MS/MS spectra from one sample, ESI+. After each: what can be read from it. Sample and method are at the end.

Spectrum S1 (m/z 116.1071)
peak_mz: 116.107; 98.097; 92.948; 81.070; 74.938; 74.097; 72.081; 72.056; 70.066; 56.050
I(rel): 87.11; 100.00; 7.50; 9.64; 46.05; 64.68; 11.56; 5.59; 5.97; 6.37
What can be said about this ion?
Ion formula C6H14NO+; adduct and structure open. tR 11.6 min.

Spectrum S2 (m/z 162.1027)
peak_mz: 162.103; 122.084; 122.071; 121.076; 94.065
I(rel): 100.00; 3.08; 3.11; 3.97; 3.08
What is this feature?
Ion formula C9H12N3+; adduct and structure open. tR 11.7 min.

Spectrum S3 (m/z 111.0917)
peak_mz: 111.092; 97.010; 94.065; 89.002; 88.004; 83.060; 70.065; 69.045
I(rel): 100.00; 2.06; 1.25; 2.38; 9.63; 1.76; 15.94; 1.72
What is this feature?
Ion formula C6H11N2+; adduct and structure open. tR 11.7 min.

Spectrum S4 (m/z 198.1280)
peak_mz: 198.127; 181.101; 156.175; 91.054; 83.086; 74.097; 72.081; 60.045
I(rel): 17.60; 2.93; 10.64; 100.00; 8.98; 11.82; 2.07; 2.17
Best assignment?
Assigned ions: 91.054 C7H7+, 83.086 C6H11+. Ion formula C14H16N+; adduct and structure open. Likely class: Benzene and substituted derivatives. tR 11.7 min.

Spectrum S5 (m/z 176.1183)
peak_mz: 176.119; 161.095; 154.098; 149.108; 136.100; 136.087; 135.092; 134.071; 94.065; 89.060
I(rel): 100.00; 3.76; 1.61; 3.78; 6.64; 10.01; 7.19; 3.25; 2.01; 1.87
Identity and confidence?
Ion formula C10H14N3+; adduct and structure open. tR 11.7 min.

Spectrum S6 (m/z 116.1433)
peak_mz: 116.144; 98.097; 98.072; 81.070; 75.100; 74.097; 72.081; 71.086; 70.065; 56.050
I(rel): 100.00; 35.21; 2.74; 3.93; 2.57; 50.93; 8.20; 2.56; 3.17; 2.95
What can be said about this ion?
Fragment formulas: 74.097 C4H12N+, 72.081 C4H10N+, 71.086 C5H11+. C7H18N+; most likely C7H17N as [M+H]+. No structure assigned. Likely class: Organonitrogen compounds. tR 11.7 min.
Candidates for C7H17N [M+H]+, with the chance of each: N,N-diethylpropan-2-amine, CCN(CC)C(C)C (0.10) | CCCN(CC)CC (0.06) | not listed (0.84)

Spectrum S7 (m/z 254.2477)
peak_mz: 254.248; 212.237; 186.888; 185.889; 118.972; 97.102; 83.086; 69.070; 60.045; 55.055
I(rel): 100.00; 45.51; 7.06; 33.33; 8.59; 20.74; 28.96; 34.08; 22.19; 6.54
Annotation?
Ion formula C16H32NO+; adduct and structure open. tR 11.8 min.
Candidates, with the chance of each: N-[(Z)-tetradec-9-enyl]acetamide, CCCCC=CCCCCCCCCNC(C)=O as [M+H]+ (0.18) | N-(3-hydroxytetradecan-2-yl)acetamide, CCCCCCCCCCCC(O)C(C)NC(C)=O as [M+H-H2O]+ (0.11) | not listed (0.71)

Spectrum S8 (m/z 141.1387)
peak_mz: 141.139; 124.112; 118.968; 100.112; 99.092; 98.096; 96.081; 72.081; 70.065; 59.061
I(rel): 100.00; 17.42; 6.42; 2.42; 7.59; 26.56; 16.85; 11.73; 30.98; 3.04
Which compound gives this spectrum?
C8H17N2+; most likely C8H16N2 as [M+H]+. No structure assigned. tR 11.8 min.

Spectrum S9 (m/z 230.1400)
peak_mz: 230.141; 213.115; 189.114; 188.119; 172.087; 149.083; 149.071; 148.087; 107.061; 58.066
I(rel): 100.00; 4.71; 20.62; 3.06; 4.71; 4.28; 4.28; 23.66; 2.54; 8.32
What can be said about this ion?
Ion formula C12H16N5+; adduct and structure open. Likely class: Diazines. tR 11.8 min.

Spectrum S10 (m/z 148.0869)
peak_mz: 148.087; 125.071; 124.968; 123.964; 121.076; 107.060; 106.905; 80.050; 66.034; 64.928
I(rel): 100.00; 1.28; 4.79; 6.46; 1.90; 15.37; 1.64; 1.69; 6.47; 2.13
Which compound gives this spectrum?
Main product ions: 121.076 C7H9N2+, 107.060 C6H7N2+, 80.050 C5H6N+, 66.034 C4H4N+. Ion formula C8H10N3+; adduct and structure open. May be an in-source fragment. tR 11.8 min.

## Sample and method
Source: Mus musculus
Acquired on: Q Exactive
Preparation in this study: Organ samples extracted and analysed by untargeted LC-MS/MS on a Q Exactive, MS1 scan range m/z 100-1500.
Sex: female
Material: lung
Title: ABX 3D Mouse Plates 22-28
Tags: 3DMouse
